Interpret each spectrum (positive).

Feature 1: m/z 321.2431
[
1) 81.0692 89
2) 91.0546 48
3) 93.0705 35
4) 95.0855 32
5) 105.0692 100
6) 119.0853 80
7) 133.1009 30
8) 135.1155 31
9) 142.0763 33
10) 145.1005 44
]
Composition C20H33O3+; not identified further. Estimated probability 0.99. Retention time: 205 s.
Peak assignments: 81.0692: C6H9+ | 91.0546: C7H7+ | 93.0705: C7H9+ | 95.0855: C7H11+ | 105.0692: C8H9+ | 119.0853: C9H11+ | 133.1009: C10H13+ | 135.1155: C10H15+ | 145.1005: C11H13+

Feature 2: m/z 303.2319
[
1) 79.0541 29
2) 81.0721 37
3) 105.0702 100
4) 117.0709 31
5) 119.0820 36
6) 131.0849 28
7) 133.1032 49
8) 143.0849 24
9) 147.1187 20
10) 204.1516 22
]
Composition C20H31O2+; not identified further. Estimated probability 0.99. Retention time: 206 s.
Peak assignments: 79.0541: C6H7+ | 105.0702: C8H9+ | 117.0709: C9H9+ | 131.0849: C10H11+ | 143.0849: C11H11+ | 147.1187: C11H15+
Ranked candidates for C20H30O2 [M+H]+: Norethandrolone, CCC1(O)CCC2C3CCC4=CC(=O)CCC4C3CCC21C, p=0.07 | Methyl-1-testosterone, CC12C=CC(=O)CC1CCC1C2CCC2(C)C1CCC2(C)O, p=0.04 | something else, p=0.89

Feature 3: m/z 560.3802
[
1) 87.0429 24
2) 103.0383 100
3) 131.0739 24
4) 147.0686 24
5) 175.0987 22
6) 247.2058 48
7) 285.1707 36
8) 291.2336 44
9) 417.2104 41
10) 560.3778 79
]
Composition C29H54NO9+; not identified further. Estimated probability 0.97. Retention time: 246 s.
Peak assignments: 87.0429: C4H7O2+ | 103.0383: C4H7O3+ | 247.2058: C17H27O+ | 285.1707: C15H25O5+ | 291.2336: C19H31O2+ | 417.2104: C20H33O9+ | 560.3778: C29H54NO9+ precursor

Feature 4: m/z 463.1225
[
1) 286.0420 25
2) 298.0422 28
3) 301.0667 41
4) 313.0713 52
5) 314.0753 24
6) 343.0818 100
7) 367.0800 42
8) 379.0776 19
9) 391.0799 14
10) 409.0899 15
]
Composition C22H23O11+; not identified further. Estimated probability 0.99. Retention time: 133 s.
Peak assignments: 313.0713: C17H13O6+ | 343.0818: C18H15O7+ | 367.0800: C20H15O7+ | 379.0776: C21H15O7+ | 391.0799: C22H15O7+ | 409.0899: C22H17O8+

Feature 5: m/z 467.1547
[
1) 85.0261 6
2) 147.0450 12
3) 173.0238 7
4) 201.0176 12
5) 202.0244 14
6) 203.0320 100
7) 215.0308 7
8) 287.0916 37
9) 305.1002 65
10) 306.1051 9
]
Ion C22H27O11+, likely [M+H]+ of C22H26O11; structure open. Class: Coumarins and derivatives. Estimated probability 0.97. Retention time: 138 s.
Peak assignments: 147.0450: C9H7O2+ | 203.0320: C11H7O4+ | 287.0916: C16H15O5+ | 305.1002: C16H17O6+
Ranked candidates for C22H26O11 [M+H]+: CC(C)(OC1OC(CO)C(O)C(O)C1O)C(O)COc1c2ccoc2cc2oc(=O)ccc12, p=0.27 | CC(C)(OC1OC(CO)C(O)C(O)C1O)C(O)COc1c2occc2cc2ccc(=O)oc12, p=0.04 | something else, p=0.69

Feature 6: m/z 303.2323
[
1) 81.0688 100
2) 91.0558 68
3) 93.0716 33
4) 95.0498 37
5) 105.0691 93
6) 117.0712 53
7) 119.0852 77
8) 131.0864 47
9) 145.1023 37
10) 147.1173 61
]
Composition C20H31O2+; not identified further. Estimated probability 1.00. Retention time: 204 s.
Peak assignments: 81.0688: C6H9+ | 91.0558: C7H7+ | 93.0716: C7H9+ | 95.0498: C6H7O+ | 105.0691: C8H9+ | 117.0712: C9H9+ | 119.0852: C9H11+ | 131.0864: C10H11+ | 145.1023: C11H13+ | 147.1173: C11H15+

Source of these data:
MS platform: Maxis II HD Bruker q-TOF
Run details: run type: standard; material: 2-hydroxy-4-methoxy-6-[(E)-2-phenylethenyl]benzoic acid
Project: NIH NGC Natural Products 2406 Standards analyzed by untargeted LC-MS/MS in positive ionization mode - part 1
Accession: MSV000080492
